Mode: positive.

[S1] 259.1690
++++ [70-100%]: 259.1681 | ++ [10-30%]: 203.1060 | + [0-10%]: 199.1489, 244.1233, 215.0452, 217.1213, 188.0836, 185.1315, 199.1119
Ion formula C17H23O2+; adduct and structure open. Estimated probability 0.99. RT = 10.0 min.
Annotated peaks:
- m/z 185.1315 C14H17+
- m/z 199.1119 C14H15O+
- m/z 203.1060 C13H15O2+
- m/z 217.1213 C14H17O2+
- m/z 259.1681 C17H23O2+ (precursor)

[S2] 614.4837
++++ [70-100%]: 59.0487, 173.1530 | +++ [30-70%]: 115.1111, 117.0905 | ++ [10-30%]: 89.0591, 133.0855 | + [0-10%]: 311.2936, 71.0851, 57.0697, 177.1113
C31H68NO10+; most likely C31H64O10 as [M+NH4]+. No structure assigned. Estimated probability 0.98. RT = 10.1 min.
Annotated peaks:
- m/z 57.0697 C4H9+
- m/z 59.0487 C3H7O+
- m/z 71.0851 C5H11+
- m/z 89.0591 C4H9O2+
- m/z 115.1111 C7H15O+
- m/z 117.0905 C6H13O2+
- m/z 133.0855 C6H13O3+
- m/z 173.1530 C10H21O2+
- m/z 177.1113 C8H17O4+
- m/z 311.2936 C20H39O2+

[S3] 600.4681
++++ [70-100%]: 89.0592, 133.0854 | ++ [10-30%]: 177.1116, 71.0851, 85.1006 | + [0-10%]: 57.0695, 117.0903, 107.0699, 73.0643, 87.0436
Polidocanol, C30H62O10, [M+NH4]+, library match (level 2). SMILES C(COCCOCCOCCOCCOCCCCCCCCCCCC)OCCOCCOCCOCCO Branching and double-bond position are not determined by this spectrum. (Organic oxygen compounds > Organooxygen compounds). RT = 10.1 min.
Annotated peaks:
- m/z 57.0695 C4H9+
- m/z 71.0851 C5H11+
- m/z 73.0643 C4H9O+
- m/z 85.1006 C6H13+
- m/z 87.0436 C4H7O2+
- m/z 89.0592 C4H9O2+
- m/z 107.0699 C4H11O3+
- m/z 117.0903 C6H13O2+
- m/z 133.0854 C6H13O3+
- m/z 177.1116 C8H17O4+

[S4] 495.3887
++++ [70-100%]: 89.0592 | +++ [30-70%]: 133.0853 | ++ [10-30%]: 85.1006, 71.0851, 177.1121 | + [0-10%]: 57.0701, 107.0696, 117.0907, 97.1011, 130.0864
Ion formula C26H55O8+; adduct and structure open. Likely class: Organooxygen compounds. Estimated probability 0.99. RT = 10.1 min.
Annotated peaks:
- m/z 57.0701 C4H9+
- m/z 71.0851 C5H11+
- m/z 85.1006 C6H13+
- m/z 89.0592 C4H9O2+
- m/z 97.1011 C7H13+
- m/z 107.0696 C4H11O3+
- m/z 117.0907 C6H13O2+
- m/z 133.0853 C6H13O3+
- m/z 177.1121 C8H17O4+

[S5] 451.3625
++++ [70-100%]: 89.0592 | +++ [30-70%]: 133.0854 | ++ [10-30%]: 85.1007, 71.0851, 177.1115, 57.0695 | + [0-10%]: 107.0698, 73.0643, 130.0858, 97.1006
Ion formula C24H51O7+; adduct and structure open. Estimated probability 1.00. RT = 10.2 min.
Annotated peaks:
- m/z 57.0695 C4H9+
- m/z 71.0851 C5H11+
- m/z 73.0643 C4H9O+
- m/z 85.1007 C6H13+
- m/z 107.0698 C4H11O3+

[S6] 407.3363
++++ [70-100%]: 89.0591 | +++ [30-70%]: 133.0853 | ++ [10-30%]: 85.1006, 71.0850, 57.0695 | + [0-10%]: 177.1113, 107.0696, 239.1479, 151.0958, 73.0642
[M+H]+ of Laureth-5 (C22H46O6); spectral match. CCCCCCCCCCCCOCCOCCOCCOCCOCCO Chain isomers are possible. Belongs to Organic oxygen compounds > Organooxygen compounds. RT = 10.2 min.
Annotated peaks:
- m/z 57.0695 C4H9+
- m/z 71.0850 C5H11+
- m/z 73.0642 C4H9O+
- m/z 85.1006 C6H13+
- m/z 151.0958 C6H15O4+
- m/z 239.1479 C10H23O6+

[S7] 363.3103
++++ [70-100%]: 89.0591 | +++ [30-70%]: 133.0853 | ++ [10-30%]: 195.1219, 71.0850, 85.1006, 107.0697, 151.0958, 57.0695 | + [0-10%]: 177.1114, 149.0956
C20H42O5, [M+H]+: 3,6,9,12-Tetraoxatetracosan-1-ol or an isomer (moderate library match). CCCCCCCCCCCCOCCOCCOCCOCCO The spectrum does not place double bonds or branches. RT = 10.2 min.
Annotated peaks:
- m/z 57.0695 C4H9+
- m/z 71.0850 C5H11+
- m/z 85.1006 C6H13+
- m/z 107.0697 C4H11O3+
- m/z 151.0958 C6H15O4+
- m/z 195.1219 C8H19O5+

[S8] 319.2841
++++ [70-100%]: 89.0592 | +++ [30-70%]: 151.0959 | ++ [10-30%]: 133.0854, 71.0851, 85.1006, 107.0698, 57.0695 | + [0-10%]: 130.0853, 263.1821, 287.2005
C18H38O4, [M+H]+: Triethylene Glycol Monododecyl Ether or an isomer (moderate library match). CCCCCCCCCCCCOCCOCCOCCO Branching and double-bond position are not determined by this spectrum. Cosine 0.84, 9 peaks. RT = 10.2 min.
Annotated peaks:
- m/z 57.0695 C4H9+
- m/z 71.0851 C5H11+
- m/z 85.1006 C6H13+
- m/z 107.0698 C4H11O3+
- m/z 151.0959 C6H15O4+

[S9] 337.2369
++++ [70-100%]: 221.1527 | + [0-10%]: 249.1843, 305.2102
Ion formula C20H33O4+; adduct and structure open. Estimated probability 1.00. RT = 10.2 min.
Annotated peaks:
- m/z 221.1527 C14H21O2+

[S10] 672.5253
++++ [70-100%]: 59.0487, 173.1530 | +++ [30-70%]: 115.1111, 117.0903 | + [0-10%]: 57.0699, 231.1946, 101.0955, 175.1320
C34H74NO11+; most likely C34H70O11 as [M+NH4]+. No structure assigned. Estimated probability 0.97. RT = 10.2 min.
Candidates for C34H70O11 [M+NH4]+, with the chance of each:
- 0.20 CCCCOC(C)COC(C)COC(C)COC(C)COC(C)COC(C)COC(C)COC(C)COC(C)COC(C)CO
- 0.18 CCCCOCC(C)OCC(C)OCC(C)OCC(C)OCC(C)OCC(C)OCC(C)OCC(C)OCC(C)OCC(C)O (in silico)
- 0.62 not listed
Annotated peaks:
- m/z 57.0699 C4H9+
- m/z 59.0487 C3H7O+
- m/z 101.0955 C6H13O+
- m/z 115.1111 C7H15O+
- m/z 117.0903 C6H13O2+
- m/z 173.1530 C10H21O2+
- m/z 175.1320 C9H19O3+
- m/z 231.1946 C13H27O3+

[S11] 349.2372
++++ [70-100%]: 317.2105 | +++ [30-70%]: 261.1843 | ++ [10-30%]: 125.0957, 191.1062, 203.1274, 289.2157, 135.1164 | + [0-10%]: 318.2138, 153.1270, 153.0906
Ion formula C21H33O4+; adduct and structure open. Estimated probability 1.00. RT = 10.6 min.
Annotated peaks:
- m/z 125.0957 C8H13O+
- m/z 135.1164 C10H15+
- m/z 153.0906 C9H13O2+
- m/z 153.1270 C10H17O+
- m/z 191.1062 C12H15O2+
- m/z 203.1274 C10H19O4+
- m/z 261.1843 C17H25O2+
- m/z 289.2157 C19H29O2+
- m/z 317.2105 C20H29O3+

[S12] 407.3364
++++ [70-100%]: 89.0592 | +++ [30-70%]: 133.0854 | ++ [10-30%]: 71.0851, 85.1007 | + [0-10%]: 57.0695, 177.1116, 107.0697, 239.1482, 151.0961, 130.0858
Putatively Laureth-5 (C22H46O6, [M+H]+): CCCCCCCCCCCCOCCOCCOCCOCCOCCO The spectrum does not place double bonds or branches. RT = 10.9 min.
Annotated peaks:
- m/z 57.0695 C4H9+
- m/z 71.0851 C5H11+
- m/z 85.1007 C6H13+
- m/z 151.0961 C6H15O4+
- m/z 239.1482 C10H23O6+

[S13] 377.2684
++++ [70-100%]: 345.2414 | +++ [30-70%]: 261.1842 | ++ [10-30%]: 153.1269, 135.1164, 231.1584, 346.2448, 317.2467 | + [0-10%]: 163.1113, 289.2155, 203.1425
Ion formula C23H37O4+; adduct and structure open. Estimated probability 0.99. RT = 10.9 min.
Annotated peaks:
- m/z 135.1164 C10H15+
- m/z 153.1269 C10H17O+
- m/z 163.1113 C11H15O+
- m/z 203.1425 C14H19O+
- m/z 231.1584 C12H23O4+
- m/z 261.1842 C17H25O2+
- m/z 289.2155 C19H29O2+
- m/z 317.2467 C21H33O2+
- m/z 345.2414 C22H33O3+

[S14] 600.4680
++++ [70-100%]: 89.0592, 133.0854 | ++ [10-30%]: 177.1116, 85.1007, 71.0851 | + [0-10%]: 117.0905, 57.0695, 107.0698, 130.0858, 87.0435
Ion formula C30H66NO10+; adduct and structure open. Likely class: Organooxygen compounds. Estimated probability 1.00. RT = 11.0 min.
Annotated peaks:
- m/z 57.0695 C4H9+
- m/z 71.0851 C5H11+
- m/z 85.1007 C6H13+
- m/z 87.0435 C4H7O2+
- m/z 89.0592 C4H9O2+
- m/z 107.0698 C4H11O3+
- m/z 117.0905 C6H13O2+
- m/z 133.0854 C6H13O3+
- m/z 177.1116 C8H17O4+

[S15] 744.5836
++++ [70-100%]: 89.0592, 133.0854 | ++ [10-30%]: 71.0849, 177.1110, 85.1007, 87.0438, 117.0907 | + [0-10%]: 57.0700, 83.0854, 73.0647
C38H82NO12+; most likely C38H78O12 as [M+NH4]+. No structure assigned. Likely class: Organooxygen compounds. Estimated probability 0.95. RT = 11.1 min.
Candidates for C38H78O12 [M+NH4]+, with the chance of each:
- 0.44 CCCCCCCCCCCCCCCCOCCOCCOCCOCCOCCOCCOCCOCCOCCOCCOCCO
- 0.56 not listed
Annotated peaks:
- m/z 57.0700 C4H9+
- m/z 71.0849 C5H11+
- m/z 73.0647 C4H9O+
- m/z 83.0854 C6H11+
- m/z 85.1007 C6H13+
- m/z 87.0438 C4H7O2+
- m/z 89.0592 C4H9O2+
- m/z 117.0907 C6H13O2+
- m/z 133.0854 C6H13O3+
- m/z 177.1110 C8H17O4+

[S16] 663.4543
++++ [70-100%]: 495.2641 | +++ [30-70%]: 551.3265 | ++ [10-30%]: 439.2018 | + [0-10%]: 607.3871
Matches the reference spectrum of Tris(2,4-di-tert-butylphenyl)phosphate. Formula C42H63O4P, ion [M+H]+, structure P(=O)(Oc1ccc(C(C)(C)C)cc1C(C)(C)C)(Oc1ccc(C(C)(C)C)cc1C(C)(C)C)Oc1ccc(C(C)(C)C)cc1C(C)(C)C. RT = 11.1 min.
Annotated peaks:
- m/z 439.2018 C26H32O4P+
- m/z 495.2641 C30H40O4P+
- m/z 551.3265 C34H48O4P+
- m/z 607.3871 C38H56O4P+

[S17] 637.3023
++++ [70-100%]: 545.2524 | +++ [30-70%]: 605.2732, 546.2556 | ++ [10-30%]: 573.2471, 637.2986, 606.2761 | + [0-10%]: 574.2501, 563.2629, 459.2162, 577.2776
C37H41N4O6+; most likely C37H40N4O6 as [M+H]+. No structure assigned. Likely class: Tetrapyrroles and derivatives. Estimated probability 0.99. RT = 11.1 min.
Candidates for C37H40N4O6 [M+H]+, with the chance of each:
- 0.33 C=Cc1c(C)c2cc3[nH]c(cc4nc(c(CC(=O)OC)c5nc(cc1[nH]2)C(C)=C5C(=O)OC)C(CCC(=O)OC)C4C)c(C)c3C=C
- 0.03 C=Cc1cc2cc3[nH]c(cc4nc(cc5nc(cc1[nH]2)C(C)=C5CCC(=O)OC)C(CCC(=O)OC)=C4C)c(C)c3CCC(=O)OC
- 0.64 not listed
Annotated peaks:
- m/z 459.2162 C30H27N4O+
- m/z 545.2524 C34H33N4O3+
- m/z 563.2629 C34H35N4O4+
- m/z 573.2471 C35H33N4O4+
- m/z 605.2732 C36H37N4O5+
- m/z 637.2986 C37H41N4O6+ (precursor)

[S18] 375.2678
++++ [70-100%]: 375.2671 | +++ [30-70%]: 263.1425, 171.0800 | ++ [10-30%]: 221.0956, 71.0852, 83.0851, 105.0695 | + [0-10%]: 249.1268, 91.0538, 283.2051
Ion formula probably C27H35O+. Estimated probability 0.76. RT = 11.2 min.
Annotated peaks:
- m/z 71.0852 C5H11+
- m/z 83.0851 C6H11+
- m/z 91.0538 C7H7+
- m/z 105.0695 C8H9+
- m/z 171.0800 C12H11O+
- m/z 221.0956 C16H13O+
- m/z 249.1268 C18H17O+
- m/z 263.1425 C19H19O+
- m/z 283.2051 C20H27O+
- m/z 375.2671 C27H35O+ (precursor)

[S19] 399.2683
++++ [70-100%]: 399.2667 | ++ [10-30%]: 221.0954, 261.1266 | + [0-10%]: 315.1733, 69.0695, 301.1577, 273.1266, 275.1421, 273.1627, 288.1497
Formula only (level 4): ion C29H35O+; adduct uncertain. RT = 11.2 min.
Annotated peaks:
- m/z 69.0695 C5H9+
- m/z 221.0954 C16H13O+
- m/z 261.1266 C19H17O+
- m/z 273.1266 C20H17O+
- m/z 273.1627 C21H21+
- m/z 275.1421 C20H19O+
- m/z 288.1497 C21H20O+•
- m/z 301.1577 C22H21O+
- m/z 315.1733 C23H23O+
- m/z 399.2667 C29H35O+ (precursor)

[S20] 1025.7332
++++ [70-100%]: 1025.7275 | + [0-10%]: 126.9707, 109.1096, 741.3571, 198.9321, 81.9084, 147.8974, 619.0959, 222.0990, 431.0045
No annotation. RT = 11.3 min

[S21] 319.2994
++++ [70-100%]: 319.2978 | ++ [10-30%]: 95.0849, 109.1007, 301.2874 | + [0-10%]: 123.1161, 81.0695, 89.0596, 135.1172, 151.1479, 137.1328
Ion formula C22H39O+; adduct and structure open. Estimated probability 1.00. RT = 11.5 min.
Annotated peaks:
- m/z 81.0695 C6H9+
- m/z 95.0849 C7H11+
- m/z 109.1007 C8H13+
- m/z 123.1161 C9H15+
- m/z 135.1172 C10H15+
- m/z 137.1328 C10H17+
- m/z 151.1479 C11H19+
- m/z 301.2874 C22H37+
- m/z 319.2978 C22H39O+ (precursor)

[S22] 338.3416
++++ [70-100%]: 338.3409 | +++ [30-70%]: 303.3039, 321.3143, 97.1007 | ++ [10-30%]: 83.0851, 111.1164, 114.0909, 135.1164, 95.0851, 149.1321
Lipid FA 22:1 amide (C22H43NO, [M+H]+), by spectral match. RT = 11.5 min.
Annotated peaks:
- m/z 83.0851 C6H11+
- m/z 95.0851 C7H11+
- m/z 97.1007 C7H13+
- m/z 111.1164 C8H15+
- m/z 114.0909 C6H12NO+
- m/z 135.1164 C10H15+
- m/z 149.1321 C11H17+
- m/z 303.3039 C22H39+
- m/z 321.3143 C22H41O+
- m/z 338.3409 C22H44NO+ (precursor)

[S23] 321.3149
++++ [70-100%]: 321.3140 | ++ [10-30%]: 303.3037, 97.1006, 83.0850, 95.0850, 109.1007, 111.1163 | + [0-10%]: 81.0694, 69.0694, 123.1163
Ion formula C22H41O+; adduct and structure open. Likely class: Fatty Acyls. Estimated probability 1.00. RT = 11.5 min.
Annotated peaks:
- m/z 69.0694 C5H9+
- m/z 81.0694 C6H9+
- m/z 83.0850 C6H11+
- m/z 95.0850 C7H11+
- m/z 97.1006 C7H13+
- m/z 109.1007 C8H13+
- m/z 111.1163 C8H15+
- m/z 123.1163 C9H15+
- m/z 303.3037 C22H39+
- m/z 321.3140 C22H41O+ (precursor)

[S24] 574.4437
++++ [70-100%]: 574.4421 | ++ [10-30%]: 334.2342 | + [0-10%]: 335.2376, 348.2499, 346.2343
C33H61NNaO5+; most likely C33H61NO5 as [M+Na]+. No structure assigned. Likely class: Carboxylic acids and derivatives. Estimated probability 0.99. RT = 12.6 min.
Candidates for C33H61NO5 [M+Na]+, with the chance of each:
- 0.24 CC(C)CCCCCCCC=CCCC(=O)OC(CCCCCCCCCCC(C)C)CC(=O)NCC(=O)O
- 0.13 2-[8-[(Z)-pentadec-9-enoyl]oxyhexadecanoylamino]acetic acid, CCCCCC=CCCCCCCCC(=O)OC(CCCCCCCC)CCCCCCC(=O)NCC(=O)O
- 0.63 not listed
Annotated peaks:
- m/z 334.2342 C18H33NNaO3+
- m/z 346.2343 C19H33NNaO3+
- m/z 348.2499 C19H35NNaO3+
- m/z 574.4421 C33H61NNaO5+ (precursor)

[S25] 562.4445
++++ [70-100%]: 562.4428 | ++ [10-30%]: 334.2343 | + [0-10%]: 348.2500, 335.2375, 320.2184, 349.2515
C32H61NNaO5+; most likely C32H61NO5 as [M+Na]+. No structure assigned. Estimated probability 0.99. RT = 12.7 min.
Candidates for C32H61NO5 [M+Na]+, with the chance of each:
- 0.14 2-(8-tetradecanoyloxyhexadecanoylamino)acetic acid, CCCCCCCCCCCCCC(=O)OC(CCCCCCCC)CCCCCCC(=O)NCC(=O)O
- 0.07 CC(C)CCCCCCCCCCC(=O)OC(CCCCCCCCCCC(C)C)CC(=O)NCC(=O)O
- 0.06 CCCCCCCCCCCCCC(=O)OC(CCCCCCCCCCCCC)CC(=O)NCC(=O)O (in silico)
- 0.73 not listed
Annotated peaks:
- m/z 320.2184 C17H31NNaO3+
- m/z 334.2343 C18H33NNaO3+
- m/z 348.2500 C19H35NNaO3+
- m/z 562.4428 C32H61NNaO5+ (precursor)

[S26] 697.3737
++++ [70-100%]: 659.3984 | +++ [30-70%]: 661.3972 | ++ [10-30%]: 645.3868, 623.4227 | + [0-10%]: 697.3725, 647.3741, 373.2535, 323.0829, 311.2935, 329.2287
No confident match or formula. RT = 12.8 min

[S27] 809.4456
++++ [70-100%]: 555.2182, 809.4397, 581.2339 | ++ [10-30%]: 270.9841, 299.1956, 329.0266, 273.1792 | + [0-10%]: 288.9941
Not annotated. RT = 12.8 min

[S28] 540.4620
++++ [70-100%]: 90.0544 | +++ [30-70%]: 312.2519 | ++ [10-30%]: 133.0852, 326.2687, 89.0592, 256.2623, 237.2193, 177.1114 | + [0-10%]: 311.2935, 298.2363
C32H62NO5+; most likely C32H61NO5 as [M+H]+. No structure assigned. Likely class: Carboxylic acids and derivatives. Estimated probability 0.97. RT = 12.9 min.
Annotated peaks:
- m/z 90.0544 C3H8NO2+
- m/z 256.2623 C16H34NO+
- m/z 298.2363 C17H32NO3+
- m/z 311.2935 C20H39O2+
- m/z 312.2519 C18H34NO3+

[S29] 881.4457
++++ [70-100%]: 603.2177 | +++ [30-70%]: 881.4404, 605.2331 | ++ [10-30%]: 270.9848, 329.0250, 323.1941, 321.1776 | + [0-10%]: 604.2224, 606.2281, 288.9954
No confident match or formula. RT = 13.0 min

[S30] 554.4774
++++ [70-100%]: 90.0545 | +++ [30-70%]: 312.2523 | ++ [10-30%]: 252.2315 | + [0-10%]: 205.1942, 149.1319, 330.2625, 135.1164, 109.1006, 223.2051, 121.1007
Ion formula C33H64NO5+; adduct and structure open. Likely class: Carboxylic acids and derivatives. Estimated probability 1.00. RT = 13.2 min.
Annotated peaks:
- m/z 90.0545 C3H8NO2+
- m/z 109.1006 C8H13+
- m/z 121.1007 C9H13+
- m/z 135.1164 C10H15+
- m/z 149.1319 C11H17+
- m/z 205.1942 C15H25+
- m/z 223.2051 C15H27O+
- m/z 252.2315 C16H30NO+
- m/z 312.2523 C18H34NO3+
- m/z 330.2625 C18H36NO4+

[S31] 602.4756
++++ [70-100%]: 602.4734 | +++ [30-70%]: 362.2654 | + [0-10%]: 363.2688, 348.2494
C35H65NNaO5+; most likely C35H65NO5 as [M+Na]+. No structure assigned. Likely class: Carboxylic acids and derivatives. Estimated probability 0.99. RT = 13.5 min.
Candidates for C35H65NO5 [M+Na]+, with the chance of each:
- 0.13 COC(=O)CNC(=O)CC(CCCCCCCCCCCC(C)C)OC(=O)CCC=CCCCCCCCC(C)C
- 0.12 2-[9-[(Z)-pentadec-9-enoyl]oxyoctadecanoylamino]acetic acid, CCCCCC=CCCCCCCCC(=O)OC(CCCCCCCCC)CCCCCCCC(=O)NCC(=O)O
- 0.07 CC(C)CCCCCCCC=CCCC(=O)OC(CCCCCCCCCCCCC(C)C)CC(=O)NCC(=O)O (in silico)
- 0.68 not listed
Annotated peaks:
- m/z 348.2494 C19H35NNaO3+
- m/z 362.2654 C20H37NNaO3+
- m/z 602.4734 C35H65NNaO5+ (precursor)

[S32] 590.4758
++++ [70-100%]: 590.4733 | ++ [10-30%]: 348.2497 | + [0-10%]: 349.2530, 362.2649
C34H65NNaO5+; most likely C34H65NO5 as [M+Na]+. No structure assigned. Likely class: Carboxylic acids and derivatives. Estimated probability 0.99. RT = 13.7 min.
Candidates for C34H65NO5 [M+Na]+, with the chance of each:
- 0.30 CC(C)CCCCCCCCCCCC(=O)OC(CCCCCCCCCCCC(C)C)CC(=O)NCC(=O)O
- 0.19 NAGly 15:0/17:0, CCCCCCCCCCCCCCC(=O)OC(CCCCCCCC)CCCCCCCC(=O)NCC(=O)O
- 0.06 CCCCCCCCCCCCCCC(CC(=O)NCC(=O)O)OC(=O)CCCCCCCCCCCC(C)C
- 0.45 not listed
Annotated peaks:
- m/z 348.2497 C19H35NNaO3+
- m/z 362.2649 C20H37NNaO3+
- m/z 590.4733 C34H65NNaO5+ (precursor)

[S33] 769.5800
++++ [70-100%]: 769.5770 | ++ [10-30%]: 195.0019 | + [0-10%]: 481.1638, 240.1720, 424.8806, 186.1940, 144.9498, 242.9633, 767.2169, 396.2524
Unknown. RT = 13.8 min

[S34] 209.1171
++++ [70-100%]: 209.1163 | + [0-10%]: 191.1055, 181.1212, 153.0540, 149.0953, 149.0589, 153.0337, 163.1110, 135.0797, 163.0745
Ion formula C12H17O3+; adduct and structure open. Estimated probability 1.00. RT = 14.8 min.
Annotated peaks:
- m/z 135.0797 C9H11O+
- m/z 149.0589 C9H9O2+
- m/z 149.0953 C10H13O+
- m/z 153.0540 C8H9O3+
- m/z 163.0745 C10H11O2+
- m/z 163.1110 C11H15O+
- m/z 181.1212 C11H17O2+
- m/z 191.1055 C12H15O2+
- m/z 209.1163 C12H17O3+ (precursor)

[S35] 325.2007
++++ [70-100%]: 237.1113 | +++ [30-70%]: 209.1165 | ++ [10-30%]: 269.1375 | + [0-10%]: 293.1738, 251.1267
Ion formula probably C18H29O5+. Estimated probability 0.84. RT = 15.0 min.
Annotated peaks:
- m/z 209.1165 C12H17O3+
- m/z 237.1113 C13H17O4+
- m/z 269.1375 C14H21O5+
- m/z 293.1738 C17H25O4+

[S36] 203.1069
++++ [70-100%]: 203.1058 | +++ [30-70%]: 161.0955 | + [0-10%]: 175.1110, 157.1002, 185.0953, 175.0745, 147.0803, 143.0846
Ion formula C13H15O2+; adduct and structure open. Estimated probability 1.00. RT = 15.3 min.
Annotated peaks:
- m/z 157.1002 C12H13+
- m/z 161.0955 C11H13O+
- m/z 175.0745 C11H11O2+
- m/z 175.1110 C12H15O+
- m/z 185.0953 C13H13O+
- m/z 203.1058 C13H15O2+ (precursor)

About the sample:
Source given for the study: environmental samples
Instrument: LTQ Orbitrap Elite
Material: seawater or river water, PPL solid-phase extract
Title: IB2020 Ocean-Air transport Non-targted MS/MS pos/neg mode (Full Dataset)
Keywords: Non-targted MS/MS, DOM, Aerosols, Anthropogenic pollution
